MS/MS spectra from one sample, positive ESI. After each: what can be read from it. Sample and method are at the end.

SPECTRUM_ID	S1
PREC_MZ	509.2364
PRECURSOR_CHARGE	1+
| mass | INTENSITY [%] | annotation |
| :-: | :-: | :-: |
| 245.0636 | 4 | C8H14NaO7+ |
| 261.1823 | 2 | C15H26NaO2+ |
| 271.0423 | 2 | C9H12NaO8+ |
| 287.0371 | 3 | C9H12NaO9+ |
| 289.0529 | 20 | C9H14NaO9+ |
| 405.2241 | 2 | C21H34NaO6+ |
| 423.2354 | 3 | C21H36NaO7+ loss of C3H2O3 |
| 447.2349 | 2 | C23H36NaO7+ loss of CH2O3 |
| 465.2459 | 27 | C23H38NaO8+ loss of CO2 |
| 491.2255 | 6 | C24H36NaO9+ loss of H2O |
| 509.2359 | 100 | C24H38NaO10+ (precursor) |
END
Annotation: Likely formula C24H38O10 ([M+Na]+, ion C24H38NaO10+). RT 6.1 min.

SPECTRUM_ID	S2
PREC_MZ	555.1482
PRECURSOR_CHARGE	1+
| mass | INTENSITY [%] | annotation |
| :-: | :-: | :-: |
| 451.1376 | 5 |  |
| 469.1472 | 30 | C23H26NaO9+ loss of C3H2O3 |
| 511.1578 | 100 | C25H28NaO10+ loss of CO2 |
| 555.1478 | 81 | C26H28NaO12+ (precursor) |
END
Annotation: Likely formula C26H28O12 ([M+Na]+, ion C26H28NaO12+). RT 5.9 min.

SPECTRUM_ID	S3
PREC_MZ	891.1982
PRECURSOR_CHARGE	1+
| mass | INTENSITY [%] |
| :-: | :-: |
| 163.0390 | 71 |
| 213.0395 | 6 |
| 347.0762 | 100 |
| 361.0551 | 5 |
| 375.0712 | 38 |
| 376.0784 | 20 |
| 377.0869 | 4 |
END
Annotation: Unassigned. RT 6.1 min.

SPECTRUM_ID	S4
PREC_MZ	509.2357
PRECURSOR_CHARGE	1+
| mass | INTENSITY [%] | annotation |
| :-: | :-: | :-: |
| 82.9408 | 3 |  |
| 163.0395 | 2 | C9H7O3+ |
| 243.0473 | 3 | C8H12NaO7+ |
| 245.0634 | 6 | C8H14NaO7+ |
| 271.0410 | 2 |  |
| 287.0376 | 8 | C9H12NaO9+ |
| 289.0531 | 46 | C9H14NaO9+ |
| 423.2330 | 5 |  |
| 447.2358 | 5 | C23H36NaO7+ loss of CH2O3 |
| 465.2461 | 17 | C23H38NaO8+ loss of CO2 |
| 491.2248 | 29 | C24H36NaO9+ loss of H2O |
| 509.2352 | 100 | C24H38NaO10+ (precursor) |
END
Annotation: Likely formula C24H38O10 ([M+Na]+, ion C24H38NaO10+). RT 6.1 min.

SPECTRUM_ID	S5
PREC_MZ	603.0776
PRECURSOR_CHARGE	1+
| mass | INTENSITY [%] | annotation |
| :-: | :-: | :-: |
| 153.0184 | 10 | C7H5O4+ |
| 163.0390 | 7 | C9H7O3+ |
| 273.0394 | 100 | C14H9O6+ |
| 285.0396 | 9 | C15H9O6+ |
| 301.0340 | 26 | C15H9O7+ |
| 302.0417 | 25 | C15H10O7+• |
| 303.0499 | 90 | C15H11O7+ |
| 313.0342 | 87 | C16H9O7+ |
| 405.0600 | 8 | C22H13O8+ |
| 557.0756 | 6 |  |
| 585.0656 | 14 | C30H17O13+ loss of H2O |
| 603.0775 | 33 | C30H19O14+ (precursor) |
END
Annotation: Composition C30H19O14+; not identified further. Likely class: Flavonoids. RT 5.9 min.

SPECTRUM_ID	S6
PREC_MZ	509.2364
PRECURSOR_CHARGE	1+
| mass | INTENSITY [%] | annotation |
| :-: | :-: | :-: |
| 245.0633 | 10 | C8H14NaO7+ |
| 287.0374 | 14 | C9H12NaO9+ |
| 289.0531 | 100 | C9H14NaO9+ |
| 465.2455 | 10 | C23H38NaO8+ loss of CO2 |
| 491.2249 | 7 | C24H36NaO9+ loss of H2O |
| 509.2358 | 58 | C24H38NaO10+ (precursor) |
END
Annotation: Likely formula C24H38O10 ([M+Na]+, ion C24H38NaO10+). RT 5.9 min.

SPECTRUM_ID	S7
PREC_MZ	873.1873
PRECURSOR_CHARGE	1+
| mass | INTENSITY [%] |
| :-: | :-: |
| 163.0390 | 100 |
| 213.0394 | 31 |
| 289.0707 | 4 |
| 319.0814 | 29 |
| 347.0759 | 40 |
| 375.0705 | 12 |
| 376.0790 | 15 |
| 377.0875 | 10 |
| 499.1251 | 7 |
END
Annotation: Unassigned. RT 6.1 min.

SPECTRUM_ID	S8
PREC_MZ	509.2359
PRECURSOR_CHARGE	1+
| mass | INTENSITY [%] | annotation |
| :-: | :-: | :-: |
| 123.1170 | 2 | C9H15+ |
| 227.0537 | 2 | C8H12NaO6+ |
| 245.0629 | 4 | C8H14NaO7+ |
| 271.0434 | 2 | C9H12NaO8+ |
| 287.0379 | 6 | C9H12NaO9+ |
| 289.0529 | 23 | C9H14NaO9+ |
| 405.2258 | 2 | C21H34NaO6+ |
| 423.2344 | 3 | C21H36NaO7+ loss of C3H2O3 |
| 447.2353 | 10 | C23H36NaO7+ loss of CH2O3 |
| 465.2466 | 18 | C23H38NaO8+ loss of CO2 |
| 491.1532 | 2 |  |
| 491.2250 | 38 | C24H36NaO9+ loss of H2O |
| 509.2356 | 100 | C24H38NaO10+ (precursor) |
END
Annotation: Likely formula C24H38O10 ([M+Na]+, ion C24H38NaO10+). RT 6.1 min.

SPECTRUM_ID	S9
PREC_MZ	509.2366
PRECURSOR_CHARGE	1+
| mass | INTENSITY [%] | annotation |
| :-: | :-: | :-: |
| 245.0636 | 5 | C8H14NaO7+ |
| 261.1821 | 3 | C15H26NaO2+ |
| 271.0424 | 2 | C9H12NaO8+ |
| 287.0373 | 6 | C9H12NaO9+ |
| 289.0530 | 27 | C9H14NaO9+ |
| 319.0704 | 2 |  |
| 334.9948 | 3 |  |
| 405.2266 | 3 |  |
| 423.2361 | 2 | C21H36NaO7+ loss of C3H2O3 |
| 447.2351 | 11 | C23H36NaO7+ loss of CH2O3 |
| 465.2461 | 30 | C23H38NaO8+ loss of CO2 |
| 465.3087 | 2 |  |
| 491.1535 | 3 |  |
| 491.2248 | 45 | C24H36NaO9+ loss of H2O |
| 509.2360 | 100 | C24H38NaO10+ (precursor) |
END
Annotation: Likely formula C24H38O10 ([M+Na]+, ion C24H38NaO10+). RT 6.1 min.

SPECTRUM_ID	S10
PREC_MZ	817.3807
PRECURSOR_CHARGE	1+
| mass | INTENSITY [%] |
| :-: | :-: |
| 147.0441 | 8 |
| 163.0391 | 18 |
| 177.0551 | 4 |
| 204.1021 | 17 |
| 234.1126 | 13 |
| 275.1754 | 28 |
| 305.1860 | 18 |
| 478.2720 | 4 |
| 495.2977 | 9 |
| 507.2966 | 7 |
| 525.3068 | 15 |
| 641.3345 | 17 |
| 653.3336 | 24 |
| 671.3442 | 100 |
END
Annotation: Not annotated. RT 6.1 min.

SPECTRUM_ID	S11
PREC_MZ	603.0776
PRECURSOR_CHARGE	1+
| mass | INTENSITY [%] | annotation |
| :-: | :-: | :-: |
| 153.0188 | 8 | C7H5O4+ |
| 273.0394 | 84 | C14H9O6+ |
| 285.0389 | 8 | C15H9O6+ |
| 301.0342 | 22 | C15H9O7+ |
| 302.0421 | 41 | C15H10O7+• |
| 303.0500 | 100 | C15H11O7+ |
| 313.0343 | 73 | C16H9O7+ |
| 405.0609 | 5 | C22H13O8+ |
| 433.0582 | 4 |  |
| 585.0673 | 10 | C30H17O13+ loss of H2O |
| 603.0754 | 28 | C30H19O14+ (precursor) |
END
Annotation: Composition C30H19O14+; not identified further. RT 5.9 min.

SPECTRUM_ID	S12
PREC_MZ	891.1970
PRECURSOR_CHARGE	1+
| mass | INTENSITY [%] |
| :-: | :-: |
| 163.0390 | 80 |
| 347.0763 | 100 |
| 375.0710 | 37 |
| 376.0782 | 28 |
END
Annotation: Not annotated. RT 6.0 min.

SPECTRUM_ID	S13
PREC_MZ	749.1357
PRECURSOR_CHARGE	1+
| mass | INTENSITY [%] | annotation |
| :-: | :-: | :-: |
| 55.0108 | 6 |  |
| 71.0499 | 45 | C4H7O+ |
| 85.0292 | 48 | C4H5O2+ |
| 129.0551 | 20 | C6H9O3+ |
| 157.0196 | 6 |  |
| 163.0388 | 17 | C9H7O3+ |
| 233.2658 | 6 |  |
| 264.9290 | 7 |  |
| 273.0396 | 57 | C14H9O6+ |
| 290.0865 | 6 |  |
| 301.0347 | 16 | C15H9O7+ |
| 302.0439 | 14 |  |
| 303.0499 | 54 | C15H11O7+ |
| 313.0345 | 74 | C16H9O7+ |
| 317.0709 | 7 |  |
| 557.0707 | 8 | C29H17O12+ |
| 585.0717 | 15 | C23H21O18+ |
| 603.0764 | 100 | C30H19O14+ |
END
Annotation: Likely formula C36H28O18 ([M+H]+, ion C36H29O18+). Likely class: Flavonoids. RT 5.9 min.

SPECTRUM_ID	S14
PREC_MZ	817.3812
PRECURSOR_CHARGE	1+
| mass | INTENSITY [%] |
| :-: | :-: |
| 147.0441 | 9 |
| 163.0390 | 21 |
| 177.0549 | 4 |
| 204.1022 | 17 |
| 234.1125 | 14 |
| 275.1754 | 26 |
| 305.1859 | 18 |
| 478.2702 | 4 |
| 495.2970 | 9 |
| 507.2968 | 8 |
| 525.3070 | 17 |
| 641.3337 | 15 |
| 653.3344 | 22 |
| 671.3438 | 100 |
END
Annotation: Unknown. RT 6.1 min.

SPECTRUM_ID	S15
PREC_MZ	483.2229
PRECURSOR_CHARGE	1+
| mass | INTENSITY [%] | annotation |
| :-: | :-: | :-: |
| 85.0289 | 22 | C4H5O2+ |
| 97.0287 | 5 | C5H5O2+ |
| 105.0184 | 8 | C3H5O4+ |
| 109.0288 | 9 | C6H5O2+ |
| 127.0391 | 24 | C6H7O3+ |
| 135.1170 | 5 | C10H15+ |
| 145.0497 | 10 | C6H9O4+ |
| 147.0441 | 5 | C9H7O2+ |
| 159.0289 | 8 | C6H7O5+ |
| 189.1641 | 6 | C14H21+ |
| 217.1585 | 11 | C15H21O+ |
| 231.0499 | 5 | C9H11O7+ |
| 235.1691 | 100 | C15H23O2+ |
| 439.2307 | 11 |  |
| 483.2203 | 17 | C24H35O10+ (precursor) |
END
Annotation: Likely formula C24H34O10 ([M+H]+, ion C24H35O10+). Likely class: Prenol lipids. RT 6.1 min.

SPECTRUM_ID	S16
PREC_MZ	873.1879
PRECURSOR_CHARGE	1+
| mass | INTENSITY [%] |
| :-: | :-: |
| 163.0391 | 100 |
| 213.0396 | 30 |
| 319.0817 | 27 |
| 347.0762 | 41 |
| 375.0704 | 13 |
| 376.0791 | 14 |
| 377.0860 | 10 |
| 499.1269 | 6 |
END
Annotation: No confident match or formula. RT 6.1 min.

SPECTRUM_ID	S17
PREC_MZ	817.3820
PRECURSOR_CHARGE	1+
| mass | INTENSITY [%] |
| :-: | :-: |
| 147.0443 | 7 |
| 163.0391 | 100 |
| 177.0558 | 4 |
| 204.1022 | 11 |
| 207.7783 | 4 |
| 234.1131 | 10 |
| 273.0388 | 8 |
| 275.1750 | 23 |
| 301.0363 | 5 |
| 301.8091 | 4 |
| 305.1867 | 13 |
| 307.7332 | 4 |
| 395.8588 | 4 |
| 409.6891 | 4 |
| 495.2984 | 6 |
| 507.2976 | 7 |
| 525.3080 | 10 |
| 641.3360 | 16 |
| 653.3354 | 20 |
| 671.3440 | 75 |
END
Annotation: No annotation. RT 6.1 min.

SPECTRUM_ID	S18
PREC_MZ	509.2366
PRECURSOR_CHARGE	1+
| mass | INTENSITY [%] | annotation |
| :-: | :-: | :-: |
| 243.0478 | 5 | C8H12NaO7+ |
| 245.0627 | 6 | C8H14NaO7+ |
| 261.1821 | 3 | C15H26NaO2+ |
| 271.0422 | 3 | C9H12NaO8+ |
| 287.0373 | 35 | C9H12NaO9+ |
| 289.0529 | 63 | C9H14NaO9+ |
| 447.2332 | 5 |  |
| 465.2463 | 13 | C23H38NaO8+ loss of CO2 |
| 491.2252 | 49 | C24H36NaO9+ loss of H2O |
| 509.2358 | 100 | C24H38NaO10+ (precursor) |
END
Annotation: Likely formula C24H38O10 ([M+Na]+, ion C24H38NaO10+). RT 5.9 min.

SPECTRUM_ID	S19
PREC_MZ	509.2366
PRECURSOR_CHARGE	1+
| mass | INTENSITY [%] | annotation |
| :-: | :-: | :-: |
| 227.0521 | 1 | C8H12NaO6+ |
| 243.0486 | 1 | C8H12NaO7+ |
| 245.0634 | 2 | C8H14NaO7+ |
| 261.1824 | 1 | C15H26NaO2+ |
| 271.0421 | 2 | C9H12NaO8+ |
| 287.0374 | 7 | C9H12NaO9+ |
| 289.0530 | 12 | C9H14NaO9+ |
| 423.2344 | 2 | C21H36NaO7+ loss of C3H2O3 |
| 447.2356 | 1 | C23H36NaO7+ loss of CH2O3 |
| 465.2461 | 16 | C23H38NaO8+ loss of CO2 |
| 491.2252 | 7 | C24H36NaO9+ loss of H2O |
| 509.2361 | 100 | C24H38NaO10+ (precursor) |
END
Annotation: Likely formula C24H38O10 ([M+Na]+, ion C24H38NaO10+). RT 5.9 min.

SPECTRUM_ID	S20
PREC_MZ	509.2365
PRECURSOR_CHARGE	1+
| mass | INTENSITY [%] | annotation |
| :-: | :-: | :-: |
| 77.9328 | 1 |  |
| 95.0492 | 1 | C6H7O+ |
| 185.0415 | 1 | C6H10NaO5+ |
| 211.1317 | 1 | C10H20NaO3+ |
| 245.0634 | 1 | C8H14NaO7+ |
| 271.0418 | 2 | C9H12NaO8+ |
| 287.0373 | 3 | C9H12NaO9+ |
| 289.0533 | 12 | C9H14NaO9+ |
| 347.2027 | 1 |  |
| 423.2342 | 1 | C21H36NaO7+ loss of C3H2O3 |
| 465.2455 | 13 | C23H38NaO8+ loss of CO2 |
| 491.2227 | 4 |  |
| 509.2357 | 100 | C24H38NaO10+ (precursor) |
END
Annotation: Likely formula C24H38O10 ([M+Na]+, ion C24H38NaO10+). RT 6.0 min.

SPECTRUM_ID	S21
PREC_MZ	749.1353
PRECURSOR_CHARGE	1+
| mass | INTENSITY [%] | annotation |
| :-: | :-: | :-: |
| 57.0344 | 7 | C3H5O+ |
| 71.0498 | 53 | C4H7O+ |
| 85.0290 | 65 | C4H5O2+ |
| 129.0547 | 15 | C6H9O3+ |
| 153.0183 | 10 | C7H5O4+ |
| 163.0384 | 9 | C9H7O3+ |
| 273.0396 | 60 | C14H9O6+ |
| 285.0379 | 7 |  |
| 301.0344 | 25 | C15H9O7+ |
| 302.0427 | 27 | C15H10O7+• |
| 303.0497 | 91 | C15H11O7+ |
| 313.0341 | 83 | C16H9O7+ |
| 323.7726 | 5 |  |
| 557.0712 | 4 | C29H17O12+ |
| 585.0674 | 13 | C30H17O13+ |
| 603.0775 | 100 | C30H19O14+ |
END
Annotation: Likely formula C36H28O18 ([M+H]+, ion C36H29O18+). Likely class: Flavonoids. RT 5.9 min.

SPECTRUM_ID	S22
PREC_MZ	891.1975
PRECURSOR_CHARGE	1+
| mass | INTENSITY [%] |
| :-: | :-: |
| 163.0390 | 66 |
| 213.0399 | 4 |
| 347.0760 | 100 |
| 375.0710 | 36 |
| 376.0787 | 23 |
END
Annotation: Unassigned. RT 6.1 min.

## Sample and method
Organism or sample type: Euthamia graminifolia
Instrument: Orbitrap Fusion
Study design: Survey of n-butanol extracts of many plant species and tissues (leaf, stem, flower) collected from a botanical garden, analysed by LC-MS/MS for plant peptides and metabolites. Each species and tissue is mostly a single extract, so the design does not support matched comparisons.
Setting: botanical garden, adult live plants
Material: flower
Data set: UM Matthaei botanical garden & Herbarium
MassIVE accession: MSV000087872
